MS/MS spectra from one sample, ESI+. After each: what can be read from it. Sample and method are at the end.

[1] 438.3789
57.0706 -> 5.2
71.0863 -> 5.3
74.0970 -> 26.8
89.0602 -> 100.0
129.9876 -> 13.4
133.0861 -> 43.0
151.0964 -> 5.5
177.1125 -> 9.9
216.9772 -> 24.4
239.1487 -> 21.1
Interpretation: Ion formula C23H52NO6+; adduct and structure open. Likely class: Organooxygen compounds. Estimated probability 0.97. Observed at 691 s.
Peaks:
- 239.1487 = C10H23O6+ (C13H29N lost)
- 151.0964 = C6H15O4+
- 71.0863 = C5H11+
- 57.0706 = C4H9+

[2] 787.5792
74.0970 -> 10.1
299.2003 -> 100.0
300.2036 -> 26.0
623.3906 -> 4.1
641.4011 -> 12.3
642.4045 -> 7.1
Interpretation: Not annotated. Observed at 698 s.

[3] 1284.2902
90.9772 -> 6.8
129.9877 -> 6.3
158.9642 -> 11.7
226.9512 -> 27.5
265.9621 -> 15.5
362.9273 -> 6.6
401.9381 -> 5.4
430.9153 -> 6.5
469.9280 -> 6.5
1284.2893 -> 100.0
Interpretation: Unknown. Observed at 713 s.

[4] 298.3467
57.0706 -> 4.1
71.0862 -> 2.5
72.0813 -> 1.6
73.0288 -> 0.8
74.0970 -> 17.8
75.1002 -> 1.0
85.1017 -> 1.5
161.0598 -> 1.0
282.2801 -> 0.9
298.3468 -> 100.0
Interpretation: Ion formula C20H44N+; adduct and structure open. Likely class: Organonitrogen compounds. Estimated probability 1.00. Observed at 722 s.
Peaks:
- 298.3468 = precursor
- 85.1017 = C6H13+
- 74.0970 = C4H12N+
- 72.0813 = C4H10N+
- 71.0862 = C5H11+
- 57.0706 = C4H9+

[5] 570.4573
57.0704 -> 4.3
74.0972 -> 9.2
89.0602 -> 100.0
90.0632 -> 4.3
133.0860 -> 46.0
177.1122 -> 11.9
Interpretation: Likely formula C29H60O9 ([M+NH4]+, ion C29H64NO9+). Likely class: Organooxygen compounds. Estimated probability 0.94. Observed at 725 s.
Chance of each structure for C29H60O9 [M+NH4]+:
- CCCCCCCCCCCC(C)OCCOCCOCCOCCOCCOCCOCCOCCO 26%
- CCCCCCCCCCCCCOCCOCCOCCOCCOCCOCCOCCOCCO 14%
- CCCCCCCCCCC(CC)OCCOCCOCCOCCOCCOCCOCCOCCO (in silico) 4%
- CCCCCCC(CCCCCC)OCCOCCOCCOCCOCCOCCOCCOCCO (in silico) 3%
- not listed 53%
Peaks:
- 177.1122 = C8H17O4+
- 89.0602 = C4H9O2+
- 57.0704 = C4H9+

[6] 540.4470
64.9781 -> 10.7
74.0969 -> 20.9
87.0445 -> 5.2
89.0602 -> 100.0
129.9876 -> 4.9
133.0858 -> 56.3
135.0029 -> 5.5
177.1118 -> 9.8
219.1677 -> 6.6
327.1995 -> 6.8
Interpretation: Ion formula C28H62NO8+; adduct and structure open. Likely class: Organooxygen compounds. Estimated probability 0.94. Observed at 727 s.
Peaks:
- 87.0445 = C4H7O2+

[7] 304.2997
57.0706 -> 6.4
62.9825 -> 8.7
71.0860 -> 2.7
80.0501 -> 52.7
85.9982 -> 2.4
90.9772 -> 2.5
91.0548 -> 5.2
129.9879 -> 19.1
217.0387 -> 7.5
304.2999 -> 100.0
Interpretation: Cetylpyridinium, CCCCCCCCCCCCCCCC[n+]1ccccc1 or a close isomer (C21H38N, [M]+). Likely class: Pyridines and derivatives. Estimated probability 0.92. Observed at 736 s.
Chance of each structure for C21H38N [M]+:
- Cetylpyridinium, CCCCCCCCCCCCCCCC[n+]1ccccc1 92%
- not listed 8%
Peaks:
- 304.2999 = precursor
- 91.0548 = C7H7+
- 80.0501 = C5H6N+
- 71.0860 = C5H11+
- 57.0706 = C4H9+

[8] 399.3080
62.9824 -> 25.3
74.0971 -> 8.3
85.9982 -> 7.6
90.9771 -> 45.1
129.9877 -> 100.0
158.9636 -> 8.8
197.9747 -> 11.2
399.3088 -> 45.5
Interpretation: Unassigned. Observed at 741 s.

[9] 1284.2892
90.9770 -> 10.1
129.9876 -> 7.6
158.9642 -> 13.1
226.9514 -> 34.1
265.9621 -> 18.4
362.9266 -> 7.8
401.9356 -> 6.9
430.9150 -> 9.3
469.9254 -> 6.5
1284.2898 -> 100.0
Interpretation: No annotation. Observed at 749 s.

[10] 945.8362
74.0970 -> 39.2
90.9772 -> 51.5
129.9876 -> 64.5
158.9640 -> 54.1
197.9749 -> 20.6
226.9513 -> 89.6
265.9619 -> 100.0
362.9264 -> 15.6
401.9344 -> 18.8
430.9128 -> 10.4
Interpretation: Not annotated. Observed at 752 s.

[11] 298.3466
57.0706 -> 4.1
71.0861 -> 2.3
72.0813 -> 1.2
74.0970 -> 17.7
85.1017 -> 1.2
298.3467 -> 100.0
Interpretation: Ion formula C20H44N+; adduct and structure open. Likely class: Organonitrogen compounds. Estimated probability 1.00. Observed at 757 s.
Peaks:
- 298.3467 = precursor
- 85.1017 = C6H13+
- 74.0970 = C4H12N+
- 72.0813 = C4H10N+
- 71.0861 = C5H11+
- 57.0706 = C4H9+

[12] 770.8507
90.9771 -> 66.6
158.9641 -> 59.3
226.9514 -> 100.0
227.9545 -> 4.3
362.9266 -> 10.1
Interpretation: Not annotated. Observed at 759 s.

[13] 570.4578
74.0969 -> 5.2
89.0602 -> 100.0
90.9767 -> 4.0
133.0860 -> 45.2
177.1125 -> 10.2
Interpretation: Likely formula C29H60O9 ([M+NH4]+, ion C29H64NO9+). Likely class: Organooxygen compounds. Estimated probability 0.95. Observed at 760 s.
Chance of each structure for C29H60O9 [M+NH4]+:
- CCCCCCCCCCCC(C)OCCOCCOCCOCCOCCOCCOCCOCCO 26%
- CCCCCCCCCCCCCOCCOCCOCCOCCOCCOCCOCCOCCO 14%
- CCCCCCCCCCC(CC)OCCOCCOCCOCCOCCOCCOCCOCCO (in silico) 4%
- CCCCCCC(CCCCCC)OCCOCCOCCOCCOCCOCCOCCOCCO (in silico) 3%
- not listed 53%
Peaks:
- 177.1125 = C8H17O4+
- 89.0602 = C4H9O2+

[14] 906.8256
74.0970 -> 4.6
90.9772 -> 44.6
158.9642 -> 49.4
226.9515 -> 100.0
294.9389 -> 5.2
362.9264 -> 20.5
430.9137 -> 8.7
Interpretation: No confident match or formula. Observed at 767 s.

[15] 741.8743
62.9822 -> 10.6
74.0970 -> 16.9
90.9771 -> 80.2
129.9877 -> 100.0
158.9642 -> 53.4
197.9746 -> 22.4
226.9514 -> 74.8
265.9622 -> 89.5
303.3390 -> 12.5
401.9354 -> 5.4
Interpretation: Not annotated. Observed at 774 s.

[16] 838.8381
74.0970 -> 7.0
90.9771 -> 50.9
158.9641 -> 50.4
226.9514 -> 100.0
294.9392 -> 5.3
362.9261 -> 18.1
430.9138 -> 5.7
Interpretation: No confident match or formula. Observed at 777 s.

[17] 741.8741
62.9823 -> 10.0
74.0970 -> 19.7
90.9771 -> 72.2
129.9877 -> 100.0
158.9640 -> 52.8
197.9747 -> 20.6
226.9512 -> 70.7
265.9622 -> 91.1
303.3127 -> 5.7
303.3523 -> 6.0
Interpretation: Unknown. Observed at 785 s.

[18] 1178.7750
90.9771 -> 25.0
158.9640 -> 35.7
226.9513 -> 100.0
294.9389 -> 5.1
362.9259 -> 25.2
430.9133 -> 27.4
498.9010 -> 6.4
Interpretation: No confident match or formula. Observed at 797 s.

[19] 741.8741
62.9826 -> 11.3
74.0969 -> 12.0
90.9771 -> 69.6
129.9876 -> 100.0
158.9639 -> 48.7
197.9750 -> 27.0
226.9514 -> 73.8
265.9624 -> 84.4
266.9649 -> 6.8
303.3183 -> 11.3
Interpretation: Not annotated. Observed at 797 s.

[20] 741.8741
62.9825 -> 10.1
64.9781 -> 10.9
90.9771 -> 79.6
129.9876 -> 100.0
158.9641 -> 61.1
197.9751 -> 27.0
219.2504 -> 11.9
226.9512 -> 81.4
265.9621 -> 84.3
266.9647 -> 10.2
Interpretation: Unassigned. Observed at 814 s.

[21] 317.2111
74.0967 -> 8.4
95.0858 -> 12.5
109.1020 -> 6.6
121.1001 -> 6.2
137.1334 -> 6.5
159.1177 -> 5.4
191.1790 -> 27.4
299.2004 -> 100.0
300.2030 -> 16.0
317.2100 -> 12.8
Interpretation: Likely formula C20H28O3 ([M+H]+, ion C20H29O3+). Estimated probability 0.95. Observed at 857 s.
Chance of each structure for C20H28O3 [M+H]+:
- C=C1CCC2C(C)(C)CCCC2(C)C1CC=C1CC(=O)OC1=O 26%
- CC1(C)CCCC2(C)C1CCC1(C)OC3=CC(=O)C(O)C3=CC12 4%
- not listed 70%
Peaks:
- 317.2100 = precursor
- 299.2004 = C20H27O2+ (H2O lost)
- 191.1790 = C14H23+ (C6H6O3 lost)
- 159.1177 = C12H15+ (C8H14O3 lost)
- 137.1334 = C10H17+ (C10H12O3 lost)
- 109.1020 = C8H13+
- 95.0858 = C7H11+

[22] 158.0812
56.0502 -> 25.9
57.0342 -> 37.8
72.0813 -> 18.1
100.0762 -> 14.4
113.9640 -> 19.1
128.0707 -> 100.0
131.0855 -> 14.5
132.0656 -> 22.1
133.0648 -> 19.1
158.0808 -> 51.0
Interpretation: Ion formula C7H12NO3+; adduct and structure open. Estimated probability 0.97. Observed at 862 s.
Peaks:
- 158.0808 = precursor
- 132.0656 = C5H10NO3+ (C2H2 lost)
- 128.0707 = C6H10NO2+ (CH2O lost)
- 100.0762 = C5H10NO+ (C2H2O2 lost)
- 72.0813 = C4H10N+ (C3H2O3 lost)
- 57.0342 = C3H5O+ (C4H7NO2 lost)
- 56.0502 = C3H6N+ (C4H6O3 lost)

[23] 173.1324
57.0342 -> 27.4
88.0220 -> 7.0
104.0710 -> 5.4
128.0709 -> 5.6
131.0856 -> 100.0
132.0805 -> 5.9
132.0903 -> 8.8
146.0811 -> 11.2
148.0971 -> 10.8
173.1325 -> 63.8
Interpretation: Ion formula C13H17+; adduct and structure open. May be an in-source fragment. Estimated probability 0.91. Observed at 876 s.
Peaks:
- 173.1325 = precursor
- 131.0856 = C10H11+ (C3H6 lost)

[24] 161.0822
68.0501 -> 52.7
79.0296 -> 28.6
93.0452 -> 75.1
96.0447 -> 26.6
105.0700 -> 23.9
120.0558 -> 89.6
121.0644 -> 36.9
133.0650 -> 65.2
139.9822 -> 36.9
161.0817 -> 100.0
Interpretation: Ion formula C8H9N4+; adduct and structure open. Estimated probability 0.96. Observed at 892 s.
Peaks:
- 161.0817 = precursor
- 121.0644 = C6H7N3+•
- 120.0558 = C6H6N3+ (C2H3N lost)
- 93.0452 = C5H5N2+ (C3H4N2 lost)
- 79.0296 = C4H3N2+ (C4H6N2 lost)
- 68.0501 = C4H6N+ (C4H3N3 lost)

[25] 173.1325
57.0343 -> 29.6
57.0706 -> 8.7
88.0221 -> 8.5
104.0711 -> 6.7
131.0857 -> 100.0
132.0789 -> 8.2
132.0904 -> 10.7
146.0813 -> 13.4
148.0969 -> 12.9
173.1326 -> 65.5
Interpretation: Ion formula C13H17+; adduct and structure open. May be an in-source fragment. Estimated probability 0.95. Observed at 900 s.
Peaks:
- 173.1326 = precursor
- 131.0857 = C10H11+ (C3H6 lost)
- 57.0706 = C4H9+ (C9H8 lost)

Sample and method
Source given for the study: environmental samples
Mass spectrometer: Q Exactive HF
Preparation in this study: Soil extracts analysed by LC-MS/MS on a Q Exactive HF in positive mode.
Setting: forest
Method: positive mode LC-MS/MS, Q Exactive HF
Material: forest soil
Study: Tuebingen Forest Soil Meta-Metabolome
